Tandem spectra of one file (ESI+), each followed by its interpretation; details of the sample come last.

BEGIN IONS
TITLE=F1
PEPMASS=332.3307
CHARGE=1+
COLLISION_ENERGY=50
91.0541 999 C7H7+
58.0651 465 C3H8N+
332.3314 396 precursor
240.2684 231 C16H34N+ (C7H8 lost)
242.1904 41
83.9170 40
END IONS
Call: Ion formula C23H42N+; adduct and structure open. Class: Benzene and substituted derivatives. RT = 15.7 min

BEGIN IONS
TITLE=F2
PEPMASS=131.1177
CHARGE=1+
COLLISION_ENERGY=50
86.0964 999 C5H12N+ (CH3NO lost)
85.0838 715
69.0698 579 C5H9+ (CH6N2O lost)
103.0544 374
58.0287 311 C2H4NO+ (C4H11N lost)
114.0916 295 C6H12NO+ (NH3 lost)
46.0286 266 CH4NO+ (C5H11N lost)
131.1180 183 precursor
84.0810 165 C5H10N+ (CH5NO lost)
72.0809 162 C4H10N+ (C2H5NO lost)
END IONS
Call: Ion C6H15N2O+, likely [M+H]+ of C6H14N2O; structure open. RT = 15.7 min.
Chance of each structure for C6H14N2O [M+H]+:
- N-(5-aminopentyl)formamide, NCCCCCNC=O: 0.45
- not listed: 0.55

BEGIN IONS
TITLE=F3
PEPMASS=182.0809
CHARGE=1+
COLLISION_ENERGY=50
136.0759 999 C8H10NO+ (CH2O2 lost)
109.0760 746
95.0496 438 C6H7O+ (C3H5NO2 lost)
123.0432 431 C7H7O2+ (C2H5NO lost)
END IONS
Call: Ion C9H12NO3+, likely [M+H]+ of C9H11NO3; structure open. RT = 15.7 min

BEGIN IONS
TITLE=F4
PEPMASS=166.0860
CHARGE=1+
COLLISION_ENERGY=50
120.0806 999 C8H10N+ (CH2O2 lost)
103.0541 161 C8H7+ (CH5NO2 lost)
END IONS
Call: Level 2: Phenylalanine | C9H11NO2 | [M+H]+ | NC(Cc1ccccc1)C(=O)O No standard was run, so an isomer is possible. RT = 15.7 min

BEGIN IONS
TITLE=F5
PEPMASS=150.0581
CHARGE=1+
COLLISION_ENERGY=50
56.0494 999 C3H6N+ (C2H6O2S lost)
61.0105 622 C2H5S+ (C3H7NO2 lost)
104.0528 220 C4H10NS+ (CH2O2 lost)
133.0317 206 C5H9O2S+ (NH3 lost)
87.0264 151 C4H7S+ (CH5NO2 lost)
68.0699 65
69.9967 60
END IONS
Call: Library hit: Methionine; C5H11NO2S; [M+H]+; CSCCC(N)C(=O)O. Regioisomers cannot be ruled out by MS2. RT = 15.7 min

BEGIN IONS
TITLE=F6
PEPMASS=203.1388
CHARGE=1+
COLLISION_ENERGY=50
86.0964 999 C5H12N+ (C4H7NO3 lost)
84.0814 632 C5H10N+ (C4H9NO3 lost)
199.1527 558
175.2072 482
END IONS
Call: Ion formula C9H19N2O3+; adduct and structure open. RT = 15.7 min.
Chance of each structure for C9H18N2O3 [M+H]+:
- Leu-ala, CC(C)CC(N)C(=O)NC(C)C(=O)O: 0.15
- Ala-Ile, CCC(C)C(NC(=O)C(C)N)C(=O)O: 0.04
- H-ile-ala-oh, CCC(C)C(N)C(=O)NC(C)C(=O)O: 0.04
- not listed: 0.77

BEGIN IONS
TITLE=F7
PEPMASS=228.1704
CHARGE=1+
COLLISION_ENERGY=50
211.1437 999 C11H19N2O2+ (NH3 lost)
84.0808 964 C5H10N+ (C6H12N2O2 lost)
70.0651 807 C4H8N+ (C7H14N2O2 lost)
127.0870 755 C6H11N2O+ (C5H11NO lost)
72.0807 753 C4H10N+ (C7H12N2O2 lost)
122.8595 417
99.0915 385 C5H11N2+ (C6H11NO2 lost)
191.1413 379 C11H17N3+•
85.0395 368 C3H5N2O+ (C8H17NO lost)
END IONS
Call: Ion formula C11H22N3O2+; adduct and structure open. RT = 15.7 min

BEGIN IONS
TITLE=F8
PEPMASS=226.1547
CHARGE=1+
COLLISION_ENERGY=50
209.1278 999 C11H17N2O2+ (NH3 lost)
70.0647 861 C4H8N+ (C7H12N2O2 lost)
125.0708 664 C6H9N2O+ (C5H11NO lost)
84.0808 515 C5H10N+ (C6H10N2O2 lost)
226.1545 274 precursor
181.1330 216 C10H17N2O+ (CH3NO lost)
98.0517 194
81.0050 188
98.0600 185 C5H8NO+ (C6H12N2O lost)
END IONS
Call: Ion C11H20N3O2+, likely [M+H]+ of C11H19N3O2; structure open. Class: Carboxylic acids and derivatives. RT = 15.7 min.
Chance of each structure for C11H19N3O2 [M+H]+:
- NCCCCC1NC(=O)C2CCCN2C1=O: 0.30
- not listed: 0.70

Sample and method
Source: Escherichia coli
Acquired on: Thermo Orbitrap Exploris 240
Treatment: untreated growth control
Time: 2 h
Strain: clinical isolate
Material: culture supernatant
This injection: sample source: E coli bacteria medium supernatant; timepoint: 2h
Study: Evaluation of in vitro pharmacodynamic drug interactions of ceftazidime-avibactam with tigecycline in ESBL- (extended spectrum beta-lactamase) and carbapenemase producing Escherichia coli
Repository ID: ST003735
